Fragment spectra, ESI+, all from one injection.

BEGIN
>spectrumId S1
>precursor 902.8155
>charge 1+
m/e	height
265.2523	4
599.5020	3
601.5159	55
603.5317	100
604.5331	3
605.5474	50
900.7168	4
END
triacylglycerol; TG 54:3; C57H104O6; [M+NH4]+. Eluted at 1674 s. Collision energy 25.
Peaks: 605.5474 C39H73O4+ | 603.5317 C39H71O4+ | 601.5159 C39H69O4+ | 265.2523 C18H33O+

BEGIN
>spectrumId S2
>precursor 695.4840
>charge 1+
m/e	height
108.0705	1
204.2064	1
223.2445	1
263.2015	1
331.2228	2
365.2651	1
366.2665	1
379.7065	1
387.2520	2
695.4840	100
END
C41H68NaO7+; most likely C41H68O7 as [M+Na]+. No structure assigned. Another ion of the same compound would help confirm this. Estimated probability 0.92. Eluted at 1117 s. Collision energy 25.
Peaks: 695.4840 C41H68NaO7+ (precursor) | 387.2520 C24H35O4+ | 365.2651 C20H38NaO4+ | 331.2228 C19H32NaO3+

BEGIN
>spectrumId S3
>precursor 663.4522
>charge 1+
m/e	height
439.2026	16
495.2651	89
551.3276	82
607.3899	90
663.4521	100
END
[M+H]+ of Tris(2,4-di-tert-butylphenyl)phosphate (C42H63O4P); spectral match. CC(C)(C)c1ccc(OP(=O)(Oc2ccc(C(C)(C)C)cc2C(C)(C)C)Oc2ccc(C(C)(C)C)cc2C(C)(C)C)c(C(C)(C)C)c1. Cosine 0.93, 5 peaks. Eluted at 1184 s. Collision energy 25.
Peaks: 663.4521 C42H64O4P+ (precursor) | 607.3899 C38H56O4P+ (loss of C4H8)

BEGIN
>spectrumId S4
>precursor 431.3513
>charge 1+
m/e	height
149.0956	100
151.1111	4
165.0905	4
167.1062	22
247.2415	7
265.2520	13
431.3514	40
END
Composition C28H47O3+; not identified further. Estimated probability 0.97. Eluted at 1600 s. Collision energy 25.
Peaks: 431.3514 C28H47O3+ (precursor) | 265.2520 C18H33O+ | 247.2415 C18H31+ | 167.1062 C10H15O2+ | 149.0956 C10H13O+

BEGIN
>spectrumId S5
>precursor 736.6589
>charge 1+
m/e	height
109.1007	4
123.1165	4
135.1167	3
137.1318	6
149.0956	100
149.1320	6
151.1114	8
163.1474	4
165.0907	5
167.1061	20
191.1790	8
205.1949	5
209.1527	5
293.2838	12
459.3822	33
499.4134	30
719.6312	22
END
Ion C49H86NO3+; neutral C49H82O3, RDBE 9; structure open. Eluted at 1640 s. Collision energy 25.
Peaks: 719.6312 C49H83O3+ (loss of NH3) | 499.4134 C33H55O3+ | 459.3822 C30H51O3+ | 209.1527 C13H21O2+ | 205.1949 C15H25+ | 191.1790 C14H23+ | 167.1061 C10H15O2+ | 165.0907 C10H13O2+ | 163.1474 C12H19+ | 151.1114 C10H15O+ | 149.1320 C11H17+ | 149.0956 C10H13O+ | 137.1318 C10H17+ | 123.1165 C9H15+ | 109.1007 C8H13+

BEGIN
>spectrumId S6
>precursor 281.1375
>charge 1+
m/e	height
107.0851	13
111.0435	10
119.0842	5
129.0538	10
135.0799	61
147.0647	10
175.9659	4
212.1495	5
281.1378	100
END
Composition C15H21O5+; not identified further. Estimated probability 0.99. Eluted at 170 s. Collision energy 25.
Peaks: 281.1378 C15H21O5+ (precursor) | 147.0647 C6H11O4+ | 135.0799 C9H11O+ | 129.0538 C6H9O3+ | 119.0842 C9H11+ | 111.0435 C6H7O2+ | 107.0851 C8H11+
Structure candidates for C15H22O6 [M+H-H2O]+, most likely first: Cc1ccc(C2OC(CO)C(O)C(C(O)CO)O2)cc1C: 0.10 | Cc1ccc(C2OCC(O)C(C(O)C(O)CO)O2)cc1C: 0.05 | something else: 0.85

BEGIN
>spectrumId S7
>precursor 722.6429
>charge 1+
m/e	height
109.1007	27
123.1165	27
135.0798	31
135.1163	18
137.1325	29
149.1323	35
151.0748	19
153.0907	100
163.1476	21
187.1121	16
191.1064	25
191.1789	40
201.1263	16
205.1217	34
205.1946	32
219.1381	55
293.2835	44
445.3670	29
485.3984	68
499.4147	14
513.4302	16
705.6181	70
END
C48H84NO3+; most likely C48H80O3 as [M+NH4]+. No structure assigned. Estimated probability 0.95. Eluted at 1624 s. Collision energy 25.
Peaks: 205.1946 C15H25+ | 205.1217 C13H17O2+ | 201.1263 C14H17O+ | 191.1789 C14H23+ | 191.1064 C12H15O2+ | 163.1476 C12H19+ | 153.0907 C9H13O2+ | 151.0748 C9H11O2+ | 149.1323 C11H17+ | 137.1325 C10H17+ | 135.1163 C10H15+ | 135.0798 C9H11O+ | 123.1165 C9H15+ | 109.1007 C8H13+

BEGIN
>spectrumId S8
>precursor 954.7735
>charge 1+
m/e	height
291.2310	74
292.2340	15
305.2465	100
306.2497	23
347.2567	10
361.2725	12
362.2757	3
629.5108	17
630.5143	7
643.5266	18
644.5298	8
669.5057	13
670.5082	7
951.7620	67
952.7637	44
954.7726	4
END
C59H104NO8+; most likely C59H100O8 as [M+NH4]+. No structure assigned. Estimated probability 0.90. Eluted at 1589 s. Collision energy 25.
Peaks: 954.7726 C59H104NO8+ (precursor) | 669.5057 C42H69O6+ | 643.5266 C41H71O5+ | 629.5108 C40H69O5+ | 361.2725 C23H37O3+ | 347.2567 C22H35O3+ | 305.2465 C20H33O2+ | 291.2310 C19H31O2+

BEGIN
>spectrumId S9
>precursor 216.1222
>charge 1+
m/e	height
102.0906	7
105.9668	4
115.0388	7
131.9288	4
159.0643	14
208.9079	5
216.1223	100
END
Composition C10H18NO4+; not identified further. Estimated probability 0.98. Eluted at 82 s. Collision energy 25.
Peaks: 216.1223 C10H18NO4+ (precursor) | 159.0643 C7H11O4+ (loss of C3H7N) | 115.0388 C5H7O3+ | 102.0906 C5H12NO+

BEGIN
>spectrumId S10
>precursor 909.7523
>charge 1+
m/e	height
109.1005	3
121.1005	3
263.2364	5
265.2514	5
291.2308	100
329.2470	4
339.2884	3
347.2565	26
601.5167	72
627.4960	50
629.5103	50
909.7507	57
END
C58H101O7+; most likely C58H100O7 as [M+H]+. No structure assigned. Likely class: Glycerolipids. Estimated probability 0.94. Eluted at 1602 s. Collision energy 25.
Peaks: 909.7507 C58H101O7+ (precursor) | 629.5103 C40H69O5+ | 627.4960 C40H67O5+ | 601.5167 C39H69O4+ | 347.2565 C22H35O3+ | 291.2308 C19H31O2+ | 265.2514 C18H33O+ | 263.2364 C18H31O+
Structure candidates for C58H100O7 [M+H]+, most likely first: CCCCCC=CCC=CCCCCCCCC(=O)OC(COC(=O)CCCCCCCC=CCCCCCCCC)COC(=O)CCCCCCCCc1oc(CCCCC)cc1C (in silico): 0.17 | something else: 0.83

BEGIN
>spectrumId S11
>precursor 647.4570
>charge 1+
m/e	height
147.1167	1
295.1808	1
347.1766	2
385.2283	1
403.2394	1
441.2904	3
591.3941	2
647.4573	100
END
C42H64O3P+; most likely C42H63O3P as [M+H]+. No structure assigned. Likely class: Benzene and substituted derivatives. Estimated probability 0.94. Eluted at 1402 s. Collision energy 25.
Peaks: 647.4573 C42H64O3P+ (precursor) | 591.3941 C38H56O3P+ (loss of C4H8) | 347.1766 C27H23+ | 147.1167 C11H15+
Structure candidates for C42H63O3P [M+H]+, most likely first: Irgafos 168, CC(C)(C)c1ccc(OP(Oc2ccc(C(C)(C)C)cc2C(C)(C)C)Oc2ccc(C(C)(C)C)cc2C(C)(C)C)c(C(C)(C)C)c1: 0.41 | tris(3,5-ditert-butylphenyl) phosphite, CC(C)(C)c1cc(OP(Oc2cc(C(C)(C)C)cc(C(C)(C)C)c2)Oc2cc(C(C)(C)C)cc(C(C)(C)C)c2)cc(C(C)(C)C)c1: 0.03 | something else: 0.56

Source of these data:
Sample origin: Hevea guianensis
Instrument: Thermo LTQ XL
Material: latex
Method: positive mode, reversed phase C18
Run details: chromatography: Reversed phase; CERI L-column3 C18 Metal-Free column (100 x 2mm, 2µm)
Title: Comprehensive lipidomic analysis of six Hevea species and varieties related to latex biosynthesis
